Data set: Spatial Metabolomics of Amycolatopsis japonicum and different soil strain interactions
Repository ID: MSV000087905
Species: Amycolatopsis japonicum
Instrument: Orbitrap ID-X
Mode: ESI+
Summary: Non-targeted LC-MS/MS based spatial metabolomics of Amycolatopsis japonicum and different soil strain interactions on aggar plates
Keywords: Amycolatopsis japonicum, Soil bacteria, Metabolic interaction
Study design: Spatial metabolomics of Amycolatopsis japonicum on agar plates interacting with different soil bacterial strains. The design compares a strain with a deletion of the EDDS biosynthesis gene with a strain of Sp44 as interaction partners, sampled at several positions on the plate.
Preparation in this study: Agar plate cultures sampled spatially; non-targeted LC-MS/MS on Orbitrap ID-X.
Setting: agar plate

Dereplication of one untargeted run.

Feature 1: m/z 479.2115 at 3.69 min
> (110.0709 7) C5H8N3+
> (138.0525 6) C5H9NNaO2+
> (156.0260 4) C4H7NNaO4+
> (221.1260 14) C10H18N2NaO2+
> (249.1212 7) C11H18N2NaO3+
> (251.1135 4) C11H15N4O3+
> (253.0798 6) C9H14N2NaO5+
> (266.1471 11) C11H21N3NaO3+
> (267.1312 28) C11H20N2NaO4+
> (276.1679 5) C13H23N3NaO2+
> (292.1630 100) C13H23N3NaO3+
> (364.1470 65) C15H23N3NaO6+
> (382.1581 33) C15H25N3NaO7+ (C5H7NO lost)
> (479.2103 73) C20H32N4NaO8+ (precursor)
What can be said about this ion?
Ion C20H32N4NaO8+, likely [M+Na]+ of C20H32N4O8; structure open. (p = 0.99)

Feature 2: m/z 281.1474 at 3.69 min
> (73.0061 5)
> (84.9961 6)
> (123.0798 6) C8H11O+
> (140.0688 18) C5H11NNaO2+
> (182.0788 100) C7H13NNaO3+ (C5H9NO lost)
> (281.1476 25) C12H22N2NaO4+ (precursor)
Annotation?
The ion is C12H22N2NaO4+. (p = 0.96)

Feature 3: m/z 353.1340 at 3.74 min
> (85.0280 7) C4H5O2+
> (94.0651 6) C6H8N+
> (132.0807 13) C9H10N+
> (160.0751 12) C10H10NO+
> (177.1027 6) C10H13N2O+
> (206.0814 9) C11H12NO3+
> (222.0997 5)
> (223.1077 44) C11H15N2O3+
> (243.1128 7) C14H15N2O2+
> (261.1233 100) C14H17N2O3+ (C2H4O4 lost)
> (289.1186 89) C15H17N2O4+ (CH2O2 + H2O lost)
> (307.1291 10) C15H19N2O5+ (CH2O2 lost)
> (335.1231 20) C16H19N2O6+ (H2O lost)
> (353.1336 15) C16H21N2O7+ (precursor)
Annotation?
Ion C16H21N2O7+, likely [M+H]+ of C16H20N2O7; structure open. Class: Carboxylic acids and derivatives. (p = 0.75)
